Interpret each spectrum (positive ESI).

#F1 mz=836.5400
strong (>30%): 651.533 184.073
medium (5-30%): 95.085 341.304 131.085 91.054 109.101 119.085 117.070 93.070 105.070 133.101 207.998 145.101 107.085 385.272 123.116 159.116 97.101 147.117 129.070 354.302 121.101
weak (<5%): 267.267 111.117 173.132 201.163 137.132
Level 3: PS 40:6 | C46H78NO10P | [M+H]+. Elutes at 1643 s.
Peak assignments: 341.304 C21H41O3+; 267.267 C18H35O+; 201.163 C15H21+; 173.132 C13H17+; 159.116 C12H15+; 147.117 C11H15+; 145.101 C11H13+; 133.101 C10H13+; 131.085 C10H11+; 129.070 C10H9+; 123.116 C9H15+; 121.101 C9H13+; 119.085 C9H11+; 117.070 C9H9+; 111.117 C8H15+; 109.101 C8H13+; 107.085 C8H11+; 105.070 C8H9+; 97.101 C7H13+; 95.085 C7H11+; 93.070 C7H9+; 91.054 C7H7+

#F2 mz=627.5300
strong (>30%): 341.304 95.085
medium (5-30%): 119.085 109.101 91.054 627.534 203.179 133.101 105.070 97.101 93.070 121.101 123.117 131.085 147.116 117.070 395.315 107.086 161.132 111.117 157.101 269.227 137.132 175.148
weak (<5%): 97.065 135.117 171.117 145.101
C41H71O4+; most likely C41H72O5 as [M+H-H2O]+. No structure assigned. Elutes at 1659 s.
Peak assignments: 627.534 C41H71O4+ (precursor); 395.315 C24H43O4+; 341.304 C21H41O3+; 269.227 C20H29+; 203.179 C15H23+; 175.148 C13H19+; 171.117 C13H15+; 161.132 C12H17+; 157.101 C12H13+; 147.116 C11H15+; 145.101 C11H13+; 137.132 C10H17+; 135.117 C10H15+; 133.101 C10H13+; 131.085 C10H11+; 123.117 C9H15+; 121.101 C9H13+; 119.085 C9H11+; 117.070 C9H9+; 111.117 C8H15+; 109.101 C8H13+; 107.086 C8H11+; 105.070 C8H9+; 97.101 C7H13+; 97.065 C6H9O+; 95.085 C7H11+; 93.070 C7H9+; 91.054 C7H7+

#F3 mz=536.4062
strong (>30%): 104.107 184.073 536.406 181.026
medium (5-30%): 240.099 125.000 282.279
C28H59NO6P+; most likely C28H58NO6P as [M+H]+. No structure assigned. Elutes at 1596 s.
Peak assignments: 536.406 C28H59NO6P+ (precursor); 282.279 C18H36NO+; 240.099 C8H19NO5P+; 184.073 C5H15NO4P+; 181.026 C5H10O5P+; 125.000 C2H6O4P+; 104.107 C5H14NO+

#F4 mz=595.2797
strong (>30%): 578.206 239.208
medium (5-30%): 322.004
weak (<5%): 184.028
Not annotated. Elutes at 1650 s.

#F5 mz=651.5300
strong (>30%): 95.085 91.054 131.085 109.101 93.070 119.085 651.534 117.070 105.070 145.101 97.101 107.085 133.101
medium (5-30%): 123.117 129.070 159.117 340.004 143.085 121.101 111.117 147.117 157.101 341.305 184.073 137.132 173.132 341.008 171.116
C43H71O4+; most likely C43H72O5 as [M+H-H2O]+. No structure assigned. Elutes at 1614 s.
Peak assignments: 651.534 C43H71O4+ (precursor); 341.305 C21H41O3+; 184.073 C9H12O4+•; 173.132 C13H17+; 171.116 C13H15+; 159.117 C12H15+; 157.101 C12H13+; 147.117 C11H15+; 145.101 C11H13+; 143.085 C11H11+; 137.132 C10H17+; 133.101 C10H13+; 131.085 C10H11+; 129.070 C10H9+; 123.117 C9H15+; 121.101 C9H13+; 119.085 C9H11+; 117.070 C9H9+; 111.117 C8H15+; 109.101 C8H13+; 107.085 C8H11+; 105.070 C8H9+; 97.101 C7H13+; 95.085 C7H11+; 93.070 C7H9+; 91.054 C7H7+

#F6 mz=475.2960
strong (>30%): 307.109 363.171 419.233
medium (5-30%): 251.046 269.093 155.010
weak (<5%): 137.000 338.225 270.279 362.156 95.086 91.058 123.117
C28H44O4P+; most likely C28H43O4P as [M+H]+. No structure assigned. Elutes at 1598 s.
Possible structures for C28H43O4P [M+H]+ (probability): bis(2,4-ditert-butylphenyl) hydrogen phosphate, CC(C)(C)c1ccc(OP(=O)(O)Oc2ccc(C(C)(C)C)cc2C(C)(C)C)c(C(C)(C)C)c1 (35%); not listed (65%)
Peak assignments: 419.233 C24H36O4P+; 363.171 C20H28O4P+; 307.109 C16H20O4P+; 269.093 C13H18O4P+; 251.046 C12H12O4P+; 137.000 C3H6O4P+

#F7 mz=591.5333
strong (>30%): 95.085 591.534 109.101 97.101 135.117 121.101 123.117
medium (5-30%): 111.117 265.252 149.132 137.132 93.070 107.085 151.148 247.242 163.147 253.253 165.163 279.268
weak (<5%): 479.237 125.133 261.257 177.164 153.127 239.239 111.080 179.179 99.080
Ion formula C38H71O4+; adduct and structure open. Elutes at 1621 s.
Peak assignments: 591.534 C38H71O4+ (precursor); 279.268 C19H35O+; 265.252 C18H33O+; 253.253 C17H33O+; 247.242 C18H31+; 165.163 C12H21+; 163.147 C12H19+; 151.148 C11H19+; 149.132 C11H17+; 137.132 C10H17+; 135.117 C10H15+; 123.117 C9H15+; 121.101 C9H13+; 111.117 C8H15+; 109.101 C8H13+; 107.085 C8H11+; 97.101 C7H13+; 95.085 C7H11+; 93.070 C7H9+

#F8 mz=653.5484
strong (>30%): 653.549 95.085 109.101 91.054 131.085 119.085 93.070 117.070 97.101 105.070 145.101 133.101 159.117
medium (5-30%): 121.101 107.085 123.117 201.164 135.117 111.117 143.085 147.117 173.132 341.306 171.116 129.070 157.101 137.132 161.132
Ion formula C43H73O4+; adduct and structure open. Elutes at 1618 s.
Peak assignments: 653.549 C43H73O4+ (precursor); 341.306 C21H41O3+; 201.164 C15H21+; 173.132 C13H17+; 171.116 C13H15+; 161.132 C12H17+; 159.117 C12H15+; 157.101 C12H13+; 147.117 C11H15+; 145.101 C11H13+; 143.085 C11H11+; 137.132 C10H17+; 135.117 C10H15+; 133.101 C10H13+; 131.085 C10H11+; 129.070 C10H9+; 123.117 C9H15+; 121.101 C9H13+; 119.085 C9H11+; 117.070 C9H9+; 111.117 C8H15+; 109.101 C8H13+; 107.085 C8H11+; 105.070 C8H9+; 97.101 C7H13+; 95.085 C7H11+; 93.070 C7H9+; 91.054 C7H7+

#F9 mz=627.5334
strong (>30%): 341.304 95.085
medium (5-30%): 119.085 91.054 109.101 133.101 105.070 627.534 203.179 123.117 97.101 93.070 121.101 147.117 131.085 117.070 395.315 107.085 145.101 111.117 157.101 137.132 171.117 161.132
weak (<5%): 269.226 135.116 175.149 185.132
C41H71O4+; most likely C41H72O5 as [M+H-H2O]+. No structure assigned. Elutes at 1595 s.
Peak assignments: 627.534 C41H71O4+ (precursor); 395.315 C24H43O4+; 341.304 C21H41O3+; 269.226 C20H29+; 203.179 C15H23+; 185.132 C14H17+; 175.149 C13H19+; 171.117 C13H15+; 161.132 C12H17+; 157.101 C12H13+; 147.117 C11H15+; 145.101 C11H13+; 137.132 C10H17+; 135.116 C10H15+; 133.101 C10H13+; 131.085 C10H11+; 123.117 C9H15+; 121.101 C9H13+; 119.085 C9H11+; 117.070 C9H9+; 111.117 C8H15+; 109.101 C8H13+; 107.085 C8H11+; 105.070 C8H9+; 97.101 C7H13+; 95.085 C7H11+; 93.070 C7H9+; 91.054 C7H7+

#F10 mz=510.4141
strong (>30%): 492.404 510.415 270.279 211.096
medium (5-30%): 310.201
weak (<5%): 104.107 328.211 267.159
Ion formula C30H56NO5+; adduct and structure open. Elutes at 1564 s.
Peak assignments: 510.415 C30H56NO5+ (precursor); 492.404 C30H54NO4+; 310.201 C17H28NO4+; 270.279 C17H36NO+; 211.096 C11H15O4+

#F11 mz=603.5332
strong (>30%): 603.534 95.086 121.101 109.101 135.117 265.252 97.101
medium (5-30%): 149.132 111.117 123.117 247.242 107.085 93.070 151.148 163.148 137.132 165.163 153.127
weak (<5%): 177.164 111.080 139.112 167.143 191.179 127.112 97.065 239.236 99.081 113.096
C39H71O4+; most likely C39H72O5 as [M+H-H2O]+. No structure assigned. Elutes at 1571 s.
Peak assignments: 603.534 C39H71O4+ (precursor); 265.252 C18H33O+; 247.242 C18H31+; 177.164 C13H21+; 167.143 C11H19O+; 165.163 C12H21+; 163.148 C12H19+; 153.127 C10H17O+; 151.148 C11H19+; 149.132 C11H17+; 139.112 C9H15O+; 137.132 C10H17+; 135.117 C10H15+; 123.117 C9H15+; 121.101 C9H13+; 111.117 C8H15+; 111.080 C7H11O+; 109.101 C8H13+; 107.085 C8H11+; 97.101 C7H13+; 95.086 C7H11+; 93.070 C7H9+

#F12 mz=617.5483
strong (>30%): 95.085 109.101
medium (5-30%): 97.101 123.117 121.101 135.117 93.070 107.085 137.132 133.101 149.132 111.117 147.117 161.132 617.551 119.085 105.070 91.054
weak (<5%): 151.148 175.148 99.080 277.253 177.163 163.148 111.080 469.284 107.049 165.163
Ion formula C40H73O4+; adduct and structure open. Elutes at 1666 s.
Peak assignments: 617.551 C40H73O4+ (precursor); 175.148 C13H19+; 161.132 C12H17+; 151.148 C11H19+; 149.132 C11H17+; 147.117 C11H15+; 137.132 C10H17+; 135.117 C10H15+; 133.101 C10H13+; 123.117 C9H15+; 121.101 C9H13+; 119.085 C9H11+; 111.117 C8H15+; 109.101 C8H13+; 107.085 C8H11+; 105.070 C8H9+; 97.101 C7H13+; 95.085 C7H11+; 93.070 C7H9+; 91.054 C7H7+

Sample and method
Species: Homo sapiens
MS platform: LTQ Orbitrap Velos
Preparation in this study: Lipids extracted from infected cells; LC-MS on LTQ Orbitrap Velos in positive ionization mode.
Study design: Lipidomics of human 2B4 cells mock-infected or infected with icSARS-CoV or the icSARS-CoV delta ORF6 mutant at MOI 5. Cells were harvested over a time course from 0 to 72 h post-infection, with replicates per group.
Dose: MOI 5
Time: 60 h post-infection
Material: cells
Strain: 2B4
Method: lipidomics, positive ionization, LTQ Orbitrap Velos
Treatment: icSARS-CoV infection
Project: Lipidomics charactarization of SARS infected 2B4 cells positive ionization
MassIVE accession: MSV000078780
